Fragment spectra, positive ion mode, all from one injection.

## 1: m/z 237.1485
strong (>30%): 159.117 [C12H15+ loss of C2H6O3] 161.133 [C12H17+ loss of C2H4O3] 205.122 [C13H17O2+ loss of CH4O] 219.138 [C14H19O2+ loss of H2O]
medium (5-30%): 119.086 [C9H11+] 131.086 [C10H11+] 133.101 187.112 [C13H15O+ loss of CH6O2] 191.143 [C13H19O+ loss of CH2O2] 237.148 [C14H21O3+ precursor]
Annotation: Ion C14H21O3+, likely [M+H]+ of C14H20O3; structure open. Estimated probability 0.90. Retention 565 s.

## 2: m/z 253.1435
strong (>30%): 179.107 [C11H15O2+ loss of C3H6O2]
medium (5-30%): 95.049 [C6H7O+] 137.060 [C8H9O2+] 221.117 [C13H17O3+ loss of CH4O] 253.143 [C14H21O4+ precursor]
Annotation: Ion C14H21O4+, likely [M+H]+ of C14H20O4; structure open. Estimated probability 0.90. Retention 568 s.

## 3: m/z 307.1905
strong (>30%): 109.065 [C7H9O+] 121.101 [C9H13+] 167.070 [C9H11O3+] 289.180 [C18H25O3+ loss of H2O] 307.189 [C18H27O4+ precursor]
medium (5-30%): 81.070 [C6H9+] 95.086 [C7H11+] 107.086 [C8H11+] 119.086 [C9H11+] 261.185 [C17H25O2+ loss of CH2O2]
Annotation: The ion is C18H27O4+. Estimated probability 1.00. Retention 572 s.

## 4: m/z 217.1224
strong (>30%): 97.028 [C5H5O2+] 217.122 [C14H17O2+ precursor]
medium (5-30%): 105.070 [C8H9+] 123.044 [C7H7O2+ loss of C7H10] 133.101 174.068 [C11H10O2+•] 187.075 [C12H11O2+ loss of C2H6]
weak (<5%): 79.054 [C6H7+] 173.060 [C11H9O2+ loss of C3H8] 188.083 [C12H12O2+•]
Annotation: The ion is C14H17O2+. Estimated probability 1.00. Retention 575 s.

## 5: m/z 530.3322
strong (>30%): 105.070 [C8H9+] 119.086 [C9H11+] 121.101 [C9H13+] 133.101 147.117 [C11H15+] 159.117 [C12H15+] 161.133 [C12H17+] 175.148 [C13H19+] 241.195 [C18H25+] 259.206 [C18H27O+]
Annotation: Ion C27H48NO9+, likely [M+NH4]+ of C27H44O9; structure open. Estimated probability 0.97. Retention 577 s.

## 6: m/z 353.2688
strong (>30%): 85.101 [C6H13+] 317.247 [C21H33O2+ loss of 2 H2O]
medium (5-30%): 95.086 [C7H11+] 159.117 [C12H15+] 161.133 [C12H17+] 173.133 [C13H17+] 185.133 [C14H17+] 187.148 [C14H19+] 287.237 [C20H31O+ loss of CH6O3] 299.237 [C21H31O+ loss of 3 H2O]
Annotation: Ion C21H37O4+, likely [M+H]+ of C21H36O4; structure open. Estimated probability 0.88. Retention 578 s.

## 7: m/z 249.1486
strong (>30%): 85.065 [C5H9O+] 231.138 [C15H19O2+ loss of H2O] 249.149 [C15H21O3+ precursor]
medium (5-30%): 107.049 [C7H7O+] 121.101 [C9H13+] 135.080 [C9H11O+] 149.060 [C9H9O2+] 175.112 [C12H15O+ loss of C3H6O2] 179.070 [C10H11O3+ loss of C5H10] 189.127 [C13H17O+ loss of C2H4O2]
Annotation: Ion C15H21O3+, likely [M+H]+ of C15H20O3; structure open. Estimated probability 0.90. Retention 579 s.

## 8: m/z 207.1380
strong (>30%): 85.029 [C4H5O2+] 123.117 [C9H15+ loss of C4H4O2] 207.138 [C13H19O2+ precursor]
medium (5-30%): 109.065 [C7H9O+ loss of C6H10O] 119.086 [C9H11+ loss of C4H8O2] 137.060 [C8H9O2+ loss of C5H10] 147.117 [C11H15+ loss of C2H4O2] 149.096 [C10H13O+ loss of C3H6O] 151.075 [C9H11O2+ loss of C4H8] 165.128 [C11H17O+ loss of C2H2O]
Annotation: The ion is C13H19O2+. Estimated probability 1.00. Retention 580 s.

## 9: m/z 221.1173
strong (>30%): 99.080 [C6H11O+] 109.101 [C8H13+] 119.086 [C9H11+] 123.044 [C7H7O2+ loss of C6H10O] 133.101 161.096 [C11H13O+ loss of C2H4O2] 165.055 [C9H9O3+ loss of C4H8] 221.117 [C13H17O3+ precursor]
medium (5-30%): 85.065 [C5H9O+] 147.117 [C11H15+ loss of C2H2O3]
Annotation: The ion is C13H17O3+. Estimated probability 0.99. Retention 584 s.

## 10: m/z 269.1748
strong (>30%): 81.070 [C6H9+] 95.086 [C7H11+] 107.086 [C8H11+] 109.101 [C8H13+] 135.080 [C9H11O+] 185.096 [C13H13O+ loss of C2H12O3] 195.138 [C12H19O2+ loss of C3H6O2] 219.138 [C14H19O2+ loss of CH6O2] 237.149 [C14H21O3+ loss of CH4O] 251.201
Annotation: The ion is C15H25O4+. Estimated probability 0.99. Retention 585 s.

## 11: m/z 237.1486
strong (>30%): 95.049 [C6H7O+] 179.143 [C12H19O+ loss of C2H2O2]
medium (5-30%): 107.086 [C8H11+] 109.065 [C7H9O+] 109.101 [C8H13+] 121.101 [C9H13+] 163.112 [C11H15O+ loss of C3H6O2] 177.128 [C12H17O+ loss of C2H4O2] 219.138 [C14H19O2+ loss of H2O] 237.148 [C14H21O3+ precursor]
Annotation: The ion is C14H21O3+. Estimated probability 1.00. Co-elutes with scan 10, which gives this ion as a fragment: possibly formed in the source. Retention 589 s.

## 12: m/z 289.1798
strong (>30%): 191.107 [C12H15O2+ loss of C6H10O] 231.138 [C15H19O2+ loss of C3H6O] 271.169 [C18H23O2+ loss of H2O]
medium (5-30%): 147.080 [C10H11O+] 163.112 [C11H15O+] 187.112 [C13H15O+] 205.123 [C13H17O2+ loss of C5H8O] 219.138 [C14H19O2+ loss of C4H6O] 229.159 [C16H21O+ loss of C2H4O2] 289.180 [C18H25O3+ precursor]
Annotation: The ion is C18H25O3+. Estimated probability 1.00. Retention 590 s.

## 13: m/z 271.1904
strong (>30%): 99.044 [C5H7O2+] 121.101 [C9H13+] 161.133 [C12H17+] 179.143 [C12H19O+ loss of C3H8O3] 239.164 [C14H23O3+ loss of CH4O]
medium (5-30%): 81.070 [C6H9+] 95.086 [C7H11+] 111.080 [C7H11O+] 207.138 [C13H19O2+ loss of C2H8O2] 217.143 [C11H21O4+ loss of C4H6]
Annotation: Ion C15H27O4+, likely [M+H]+ of C15H26O4; structure open. Estimated probability 0.87. Retention 591 s.

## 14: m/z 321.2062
strong (>30%): 165.128 [C11H17O+] 170.162 191.107 [C12H15O2+] 219.138 [C14H19O2+] 233.154 [C15H21O2+ loss of C4H8O2] 303.196 [C19H27O3+ loss of H2O] 321.206 [C19H29O4+ precursor]
medium (5-30%): 95.086 [C7H11+] 109.065 [C7H9O+] 109.101 [C8H13+]
Annotation: The ion is C19H29O4+. Estimated probability 0.99. Retention 592 s.

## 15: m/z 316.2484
strong (>30%): 81.070 [C6H9+] 85.065 [C5H9O+] 121.101 [C9H13+] 133.101 143.070 [C7H11O3+] 165.127 [C11H17O+] 175.149 203.179 [C15H23+] 249.185 [C16H25O2+ loss of CH9NO2] 267.196 [C16H27O3+ loss of CH7NO]
Annotation: The ion is C17H34NO4+. Estimated probability 1.00. Retention 593 s.

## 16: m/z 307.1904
strong (>30%): 81.070 [C6H9+] 95.086 [C7H11+] 107.086 [C8H11+] 109.101 [C8H13+] 121.101 [C9H13+] 163.075 [C10H11O2+] 247.132 [C15H19O3+ loss of C3H8O] 275.164 [C17H23O3+ loss of CH4O] 289.180 [C18H25O3+ loss of H2O] 307.190 [C18H27O4+ precursor]
Annotation: The ion is C18H27O4+. Estimated probability 0.99. Retention 594 s.

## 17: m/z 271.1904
strong (>30%): 99.044 [C5H7O2+] 179.143 [C12H19O+ loss of C3H8O3] 211.169 [C13H23O2+ loss of C2H4O2] 239.164 [C14H23O3+ loss of CH4O]
medium (5-30%): 85.065 [C5H9O+] 111.080 [C7H11O+] 121.101 [C9H13+] 161.133 [C12H17+] 207.138 [C13H19O2+ loss of C2H8O2] 217.143 [C11H21O4+ loss of C4H6]
Annotation: The ion is C15H27O4+. Estimated probability 1.00. Retention 600 s.

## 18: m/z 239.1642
strong (>30%): 179.143 [C12H19O+ loss of C2H4O2] 239.164 [C14H23O3+ precursor]
medium (5-30%): 95.086 [C7H11+] 99.044 [C5H7O2+] 119.086 [C9H11+] 123.081 [C8H11O+] 133.101 161.133 [C12H17+ loss of C2H6O3] 193.159 [C13H21O+ loss of CH2O2] 211.169 [C13H23O2+ loss of CO]
Annotation: The ion is C14H23O3+. Estimated probability 1.00. May be an in-source fragment of scan 17. Retention 601 s.

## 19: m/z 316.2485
strong (>30%): 249.185 [C16H25O2+ loss of CH9NO2] 267.196 [C16H27O3+ loss of CH7NO]
medium (5-30%): 81.070 [C6H9+] 95.049 [C6H7O+] 95.085 [C7H11+] 107.086 [C8H11+] 239.201 [C15H27O2+ loss of C2H7NO2] 281.212 [C17H29O3+ loss of H2O + NH3]
weak (<5%): 93.070 [C7H9+] 121.101 [C9H13+]
Annotation: The ion is C17H34NO4+. Estimated probability 1.00. Retention 605 s.

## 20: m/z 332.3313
strong (>30%): 119.086 [C9H11+] 332.331 [C23H42N+ precursor]
medium (5-30%): 212.237 [C14H30N+] 251.164 269.175
weak (<5%): 91.054 [C7H7+] 181.159
Annotation: The ion is C23H42N+. Estimated probability 0.96. Retention 605 s.

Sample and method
Source given for the study: Ocean Environmental Samples
MS platform: Q Exactive
Method: Q Exactive LC-MS
Dataset: 220420 PlumesBlooms EnvMetabOrbi
Accession: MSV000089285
